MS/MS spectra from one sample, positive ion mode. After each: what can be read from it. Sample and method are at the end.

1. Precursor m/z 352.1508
5–25 % at m/z 70.065 [C4H8N+], 72.081 [C4H10N+], 84.045 [C4H6NO+], 84.081 [C5H10N+], 86.097 [C5H12N+], 88.039 [C3H6NO2+], 90.050, 107.049 [C7H7O+], 110.071 [C5H8N3+], 121.084, 130.051 [C5H8NO3+], 136.076 [C8H10NO+], 142.070, 167.089, 187.072 [C7H11N2O4+], 202.087 [C12H12NO2+], 207.113 [C11H15N2O2+], 223.109 [C11H15N2O3+], 235.108 [C12H15N2O3+], 238.205, 247.111, 281.114 [C13H17N2O5+], 321.328, 335.158.
25–60 % at m/z 141.066 [C6H9N2O2+], 159.077 [C6H11N2O3+].
> 60 % at m/z 120.081 [C8H10N+], 166.086 [C9H12NO2+].
Assignment: Ion C16H22N3O6+, likely [M+H]+ of C16H21N3O6; structure open. RT 99 s.
Candidates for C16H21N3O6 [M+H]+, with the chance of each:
  Gly-Glu-Phe, NCC(=O)NC(CCC(=O)O)C(=O)NC(Cc1ccccc1)C(=O)O (0.30)
  Glu-Gly-Phe, NC(CCC(=O)O)C(=O)NCC(=O)NC(Cc1ccccc1)C(=O)O (0.05)
  not listed (0.65)

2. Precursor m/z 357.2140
≤ 5 % at m/z 102.055 [C4H8NO2+], 129.103 [C6H13N2O+], 136.832, 169.133, 170.118, 209.092, 216.123, 239.221, 242.151 [C11H20N3O3+], 316.848, 339.201.
5–25 % at m/z 72.081 [C4H10N+], 84.045 [C4H6NO+], 84.081 [C5H10N+], 117.074, 118.086 [C5H12NO2+], 129.066 [C5H9N2O2+], 196.145 [C10H18N3O+], 214.155 [C10H20N3O2+], 215.139 [C10H19N2O3+], 215.158, 224.140 [C11H18N3O2+], 225.123 [C11H17N2O3+], 341.217.
25–60 % at m/z 70.065 [C4H8N+], 86.097 [C5H12N+], 197.129 [C10H17N2O2+].
> 60 % at m/z 116.071 [C5H10NO2+].
Assignment: Ion C16H29N4O5+, likely [M+H]+ of C16H28N4O5; structure open. Likely class: Carboxylic acids and derivatives. RT 101 s.
Candidates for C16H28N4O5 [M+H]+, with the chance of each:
  Gln-Ile-Pro, CCC(C)C(NC(=O)C(N)CCC(N)=O)C(=O)N1CCCC1C(=O)O (0.14)
  Gln-Leu-Pro, CC(C)CC(NC(=O)C(N)CCC(N)=O)C(=O)N1CCCC1C(=O)O (0.08)
  not listed (0.78)

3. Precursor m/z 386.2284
≤ 5 % at m/z 53.952, 70.029 [C3H4NO+], 74.060 [C3H8NO+], 75.958, 83.060 [C4H7N2+], 84.044 [C4H6NO+], 91.888, 111.075, 113.071 [C5H9N2O+], 116.071 [C5H10NO2+], 120.081 [C8H10N+], 130.087 [C6H12NO2+], 144.102 [C7H14NO2+], 202.962.
5–25 % at m/z 70.065 [C4H8N+], 72.081 [C4H10N+], 84.081 [C5H10N+], 86.096 [C5H12N+], 95.060 [C5H7N2+], 112.087 [C5H10N3+], 156.077 [C6H10N3O2+], 341.225.
25–60 % at m/z 340.223 [C17H30N3O4+].
> 60 % at m/z 110.071 [C5H8N3+], 386.229 [C18H32N3O6+ precursor].
Assignment: Ion formula probably C18H32N3O6+. Likely class: Carboxylic acids and derivatives. RT 109 s.

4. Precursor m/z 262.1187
≤ 5 % at m/z 87.044, 133.084, 136.076 [C8H10NO+], 198.103 [C12H12N3+].
5–25 % at m/z 56.050 [C3H6N+], 70.065 [C4H8N+], 72.081 [C4H10N+], 84.081 [C5H10N+], 85.040 [C3H5N2O+], 86.097 [C5H12N+], 104.053, 130.065 [C9H8N+], 130.086 [C6H12NO2+], 146.060 [C9H8NO+], 159.092 [C10H11N2+], 164.921, 164.930, 170.060 [C11H8NO+], 187.087 [C11H11N2O+], 189.074, 204.066 [C11H10NO3+], 216.113 [C12H14N3O+], 244.108 [C13H14N3O2+], 246.076, 262.118 [C13H16N3O3+ precursor].
25–60 % at m/z 132.081 [C9H10N+], 205.097 [C11H13N2O2+].
> 60 % at m/z 188.071 [C11H10NO2+].
Assignment: Ion formula C13H16N3O3+; adduct and structure open. Likely class: Carboxylic acids and derivatives. RT 109 s.

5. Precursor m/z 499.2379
≤ 5 % at m/z 57.034, 72.081, 81.034, 84.081, 86.097, 97.028, 110.071, 111.044 [C6H7O2+], 113.060, 116.071, 119.071, 138.063, 139.076, 261.132, 261.289, 320.681.
5–25 % at m/z 59.050 [C3H7O+], 70.065, 87.044 [C4H7O2+], 99.044 [C5H7O2+], 137.060 [C8H9O2+], 144.074, 161.081 [C7H13O4+], 167.070 [C9H11O3+], 185.081 [C9H13O4+].
25–60 % at m/z 85.029 [C4H5O2+], 101.060 [C5H9O2+].
> 60 % at m/z 143.071 [C7H11O3+].
Assignment: Ion formula C21H39O13+; adduct and structure open. RT 117 s.

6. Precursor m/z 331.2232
5–25 % at m/z 70.065 [C4H8N+], 72.081 [C4H10N+], 74.060 [C3H8NO+], 84.045 [C4H6NO+], 84.081 [C5H10N+], 101.060 [C5H9O2+], 101.071 [C4H9N2O+], 128.107 [C7H14NO+], 129.102 [C6H13N2O+], 132.081 [C9H10N+], 132.102 [C6H14NO2+], 137.060 [C8H9O2+], 143.118 [C7H15N2O+], 149.060 [C9H9O2+], 167.071 [C9H11O3+], 168.138 [C10H18NO+], 174.132, 187.145 [C9H19N2O2+], 188.148, 215.139 [C10H19N2O3+], 264.018, 282.028, 331.223 [C16H31N2O5+ precursor].
25–60 % at m/z 86.097 [C5H12N+], 116.071 [C5H10NO2+], 201.124 [C9H17N2O3+].
> 60 % at m/z 173.129 [C8H17N2O2+], 186.149 [C10H20NO2+].
Assignment: Ion C16H31N2O5+, likely [M+H]+ of C16H30N2O5; structure open. Likely class: Carboxylic acids and derivatives. RT 118 s.

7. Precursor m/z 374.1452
5–25 % at m/z 81.034 [C5H5O+], 83.049 [C5H7O+], 84.045, 95.049 [C6H7O+], 102.055, 110.071, 120.081, 129.066, 130.087, 147.113, 175.060 [C7H11O5+], 214.144 [C11H20NO3+], 285.076 [C16H13O5+].
25–60 % at m/z 70.065, 84.081, 101.071, 111.044 [C6H7O2+], 116.071, 123.044 [C7H7O2+], 129.055 [C6H9O3+], 129.102, 139.039 [C7H7O3+], 157.050 [C7H9O4+], 303.087 [C16H15O6+], 339.107 [C16H19O8+].
> 60 % at m/z 72.081, 86.097, 165.055 [C9H9O3+].
Assignment: Ion formula C16H24NO9+; adduct and structure open. Likely class: Organooxygen compounds. RT 124 s.

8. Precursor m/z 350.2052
≤ 5 % at m/z 110.071 [C5H8N3+], 183.150 [C10H19N2O+], 193.098 [C10H13N2O2+].
5–25 % at m/z 72.081 [C4H10N+], 75.056 [C2H7N2O+], 84.044 [C4H6NO+], 84.081 [C5H10N+], 116.071 [C5H10NO2+], 120.081 [C8H10N+], 129.102 [C6H13N2O+], 130.087 [C6H12NO2+], 131.049 [C9H7O+], 136.076 [C8H10NO+], 138.053 [C5H9NNaO2+], 163.075 [C10H11O2+], 165.055 [C9H9O3+], 171.113 [C8H15N2O2+], 173.129 [C8H17N2O2+], 182.082 [C9H12NO3+], 189.123 [C8H17N2O3+], 220.108, 239.102 [C11H15N2O4+], 254.156.
25–60 % at m/z 70.065 [C4H8N+], 143.118 [C7H15N2O+], 253.152 [C11H22N2NaO3+].
> 60 % at m/z 86.097 [C5H12N+], 350.205 [C16H29N3NaO4+ precursor].
Assignment: Ion C16H29N3NaO4+, likely [M+Na]+ of C16H29N3O4; structure open. RT 126 s.

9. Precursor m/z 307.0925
5–25 % at m/z 72.081 [C4H10N+], 81.034 [C5H5O+], 96.044 [C5H6NO+], 97.065 [C6H9O+], 110.071, 114.055 [C5H8NO2+], 129.102, 130.087, 131.069, 146.060 [C9H8NO+], 146.097 [C10H12N+], 158.079, 159.064, 176.090, 203.082 [C11H11N2O2+], 211.106, 221.092 [C11H13N2O3+], 243.076 [C13H11N2O3+].
25–60 % at m/z 84.081 [C5H10N+], 86.096, 112.087, 130.065 [C9H8N+], 261.087 [C13H13N2O4+].
> 60 % at m/z 70.065 [C4H8N+], 116.071 [C5H10NO2+], 157.076 [C10H9N2+], 158.060 [C10H8NO+], 175.087 [C10H11N2O+].
Assignment: Ion C14H15N2O6+, likely [M+H]+ of C14H14N2O6; structure open. RT 129 s.

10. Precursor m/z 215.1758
5–25 % at m/z 70.065 [C4H8N+], 72.081 [C4H10N+], 81.070 [C6H9+], 84.045 [C4H6NO+], 85.065 [C5H9O+], 111.081 [C7H11O+], 114.092 [C6H12NO+], 116.071 [C5H10NO2+], 123.081 [C8H11O+], 131.118 [C6H15N2O+], 135.117 [C10H15+], 139.076, 142.123 [C8H16NO+], 153.091, 153.127 [C10H17O+], 156.138 [C9H18NO+], 163.075, 168.066, 169.086, 198.056, 199.097, 215.175 [C11H23N2O2+ precursor].
25–60 % at m/z 86.097 [C5H12N+], 128.107 [C7H14NO+], 180.139 [C11H18NO+], 181.086.
> 60 % at m/z 145.134 [C7H17N2O+], 198.149 [C11H20NO2+].
Assignment: Ion C11H23N2O2+, likely [M+H]+ of C11H22N2O2; structure open. Likely class: Carboxylic acids and derivatives. RT 137 s.
Candidates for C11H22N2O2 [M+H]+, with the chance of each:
  CCCC(=O)NCCCCCNC(C)=O (in silico) (0.11)
  CC(=O)NCCCCCNC(=O)C(C)C (in silico) (0.03)
  not listed (0.86)

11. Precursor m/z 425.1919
5–25 % at m/z 72.081 [C4H10N+], 84.044 [C4H6NO+], 84.081 [C5H10N+], 91.054 [C7H7+], 102.055 [C4H8NO2+], 114.055 [C5H8NO2+], 128.071 [C6H10NO2+], 129.102 [C6H13N2O+], 132.081 [C9H10N+], 136.076 [C8H10NO+], 171.081 [C12H11O+], 194.082 [C10H12NO3+], 198.092 [C13H12NO+], 213.124 [C10H17N2O3+], 244.097 [C14H14NO3+], 246.112 [C14H16NO3+], 265.127, 342.154, 407.182 [C20H27N2O7+].
25–60 % at m/z 70.065 [C4H8N+], 86.097 [C5H12N+], 263.139 [C14H19N2O3+], 390.174.
> 60 % at m/z 116.071 [C5H10NO2+], 120.081 [C8H10N+], 264.123 [C14H18NO4+], 341.150 [C19H21N2O4+], 389.171 [C20H25N2O6+].
Assignment: Ion C20H29N2O8+, likely [M+H]+ of C20H28N2O8; structure open. Likely class: Carboxylic acids and derivatives. RT 138 s.
Candidates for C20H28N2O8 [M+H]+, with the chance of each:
  O=C(CNC(Cc1ccccc1)C(=O)N1CCCC1C(=O)O)C(O)C(O)C(O)CO (in silico) (0.13)
  O=C(O)C1CCCN1C(=O)C(Cc1ccccc1)NCC1(O)OC(CO)C(O)C1O (in silico) (0.04)
  not listed (0.83)

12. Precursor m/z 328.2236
≤ 5 % at m/z 69.070, 71.069, 84.044, 89.060, 120.081 [C8H10N+], 129.102, 130.087, 133.086, 136.076, 148.112, 170.137, 183.113, 231.171 [C11H23N2O3+].
5–25 % at m/z 84.081 [C5H10N+], 116.071 [C5H10NO2+], 118.086 [C5H12NO2+], 183.149 [C10H19N2O+], 197.129 [C10H17N2O2+], 211.144 [C11H19N2O2+], 215.139 [C10H19N2O3+], 217.155 [C10H21N2O3+], 328.223 [C16H30N3O4+ precursor].
25–60 % at m/z 72.081 [C4H10N+], 169.134 [C9H17N2O+], 213.160 [C11H21N2O2+].
> 60 % at m/z 70.065 [C4H8N+], 86.096 [C5H12N+], 185.165 [C10H21N2O+].
Assignment: Ion C16H30N3O4+, likely [M+H]+ of C16H29N3O4; structure open. Likely class: Carboxylic acids and derivatives. RT 140 s.
Candidates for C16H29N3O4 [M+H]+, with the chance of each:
  Ile-Val-Pro, CCC(C)C(N)C(=O)NC(C(=O)N1CCCC1C(=O)O)C(C)C (0.08)
  Leu-Val-Pro, CC(C)CC(N)C(=O)NC(C(=O)N1CCCC1C(=O)O)C(C)C (0.05)
  not listed (0.87)

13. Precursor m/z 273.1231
≤ 5 % at m/z 72.081, 100.076, 107.049, 114.128, 116.071 [C5H10NO2+], 131.049, 137.060, 140.107, 221.117, 256.190.
5–25 % at m/z 70.065 [C4H8N+], 84.081 [C5H10N+], 86.097 [C5H12N+], 210.111, 256.116.
25–60 % at m/z 209.108 [C14H13N2+], 273.123 [C15H17N2O3+ precursor].
> 60 % at m/z 255.113 [C15H15N2O2+].
Assignment: Ion C15H17N2O3+, likely [M+H]+ of C15H16N2O3; structure open. Likely class: Carboxylic acids and derivatives. RT 143 s.

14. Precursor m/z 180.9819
≤ 5 % at m/z 102.995 [C4H4ClO+], 147.002.
5–25 % at m/z 53.039 [C4H5+], 65.039 [C5H5+], 78.976, 89.015 [C4H6Cl+], 109.029, 111.969, 117.010 [C5H6ClO+], 119.008, 121.029, 123.081, 131.975, 134.977 [C5H5Cl2+], 135.081, 136.076, 136.974, 141.959, 159.969, 162.971 [C6H5Cl2O+], 163.075, 164.071.
25–60 % at m/z 81.034 [C5H5O+], 99.000 [C5H4Cl+], 113.964, 145.005 [C6H6ClO2+], 180.982 [C6H7Cl2O2+ precursor].
> 60 % at m/z 76.979 [C2H2ClO+].
Assignment: Ion formula probably C6H7Cl2O2+. RT 145 s.

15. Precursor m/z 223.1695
5–25 % at m/z 67.054 [C5H7+], 85.029 [C4H5O2+], 93.070 [C7H9+], 95.049 [C6H7O+], 99.044 [C5H7O2+], 105.070 [C8H9+], 109.065 [C7H9O+], 119.086 [C9H11+], 121.101 [C9H13+], 123.081 [C8H11O+], 125.097 [C8H13O+], 149.096 [C10H13O+], 161.096 [C11H13O+], 161.133 [C12H17+], 177.092, 177.956, 179.107 [C11H15O2+], 200.973, 205.159 [C14H21O+], 207.102, 207.139 [C13H19O2+], 223.169 [C14H23O2+ precursor].
25–60 % at m/z 81.070 [C6H9+], 107.086 [C8H11+], 109.101 [C8H13+], 123.117 [C9H15+], 163.148 [C12H19+].
> 60 % at m/z 95.086 [C7H11+].
Assignment: Ion formula C14H23O2+; adduct and structure open. RT 153 s.

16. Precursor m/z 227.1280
≤ 5 % at m/z 86.096, 93.070 [C7H9+], 99.044, 105.070 [C8H9+], 107.086 [C8H11+], 123.081 [C8H11O+], 131.086 [C10H11+], 133.101, 145.101 [C11H13+], 147.117, 151.112, 164.115, 192.110, 209.154.
5–25 % at m/z 119.086 [C9H11+], 122.105, 135.117 [C10H15+], 149.096 [C10H13O+], 163.112 [C11H15O+], 181.122 [C11H17O2+], 191.107 [C12H15O2+], 209.117 [C12H17O3+], 227.128 [C12H19O4+ precursor].
> 60 % at m/z 121.101 [C9H13+].
Assignment: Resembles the [M+H]+ spectrum of 2-Methyl-3-methoxy-4-phenylbutyric acid (COC(Cc1ccccc1)C(C)C(=O)O, m/z 209.1172); the precursor differs by +H2O. That gives C12H19O4+. The link is tentative. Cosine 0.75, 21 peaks. RT 154 s.

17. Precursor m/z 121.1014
≤ 5 % at m/z 55.055 [C4H7+], 80.058, 91.054 [C7H7+], 95.086 [C7H11+], 100.024, 103.054, 105.034, 105.070 [C8H9+].
5–25 % at m/z 56.965, 70.013, 94.073, 95.049.
25–60 % at m/z 67.055 [C5H7+], 88.023.
> 60 % at m/z 79.018, 79.054 [C6H7+], 93.070 [C7H9+], 121.101 [C9H13+ precursor].
Assignment: Ion formula C9H13+; adduct and structure open. RT 155 s.

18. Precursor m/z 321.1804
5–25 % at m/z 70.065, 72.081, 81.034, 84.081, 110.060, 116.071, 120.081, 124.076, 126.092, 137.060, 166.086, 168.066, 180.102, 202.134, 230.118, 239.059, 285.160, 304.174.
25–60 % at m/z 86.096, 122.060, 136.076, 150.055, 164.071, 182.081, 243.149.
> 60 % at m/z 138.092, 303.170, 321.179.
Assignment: No confident match or formula. RT 158 s.

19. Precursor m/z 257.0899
≤ 5 % at m/z 55.055 [C4H7+], 72.081 [C4H10N+], 81.070 [C6H9+], 83.086 [C6H11+], 84.081 [C5H10N+], 93.070 [C7H9+], 97.065 [C6H9O+], 97.101, 99.044 [C5H7O2+], 107.086 [C8H11+], 124.076 [C7H10NO+], 125.096 [C8H13O+], 126.055 [C6H8NO2+], 126.092 [C7H12NO+], 133.102 [C10H13+], 137.096 [C9H13O+], 153.091 [C9H13O2+], 181.086 [C10H13O3+], 194.154, 211.145, 239.070.
5–25 % at m/z 70.065 [C4H8N+], 86.097, 98.060 [C5H8NO+], 116.071 [C5H10NO2+], 212.128, 240.159.
> 60 % at m/z 257.090 [C12H14N2NaO3+ precursor].
Assignment: Ion formula C12H14N2NaO3+; adduct and structure open. This ion alone may not settle the call. RT 166 s.

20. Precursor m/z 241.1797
5–25 % at m/z 55.055 [C4H7+], 69.070 [C5H9+], 71.049 [C4H7O+], 79.054 [C6H7+], 83.086 [C6H11+], 97.065 [C6H9O+], 105.070 [C8H9+], 119.086 [C9H11+], 123.081 [C8H11O+], 123.117 [C9H15+], 131.086 [C10H11+], 133.101, 135.081, 145.101 [C11H13+], 149.096.
25–60 % at m/z 67.055 [C5H7+], 81.070 [C6H9+], 93.070 [C7H9+], 107.086 [C8H11+], 109.101 [C8H13+], 135.117 [C10H15+], 163.148 [C12H19+], 205.159 [C14H21O+], 223.169 [C14H23O2+].
> 60 % at m/z 95.086 [C7H11+], 121.101 [C9H13+], 177.164 [C13H21+], 187.148 [C14H19+].
Assignment: Ion formula C14H25O3+; adduct and structure open. RT 180 s.

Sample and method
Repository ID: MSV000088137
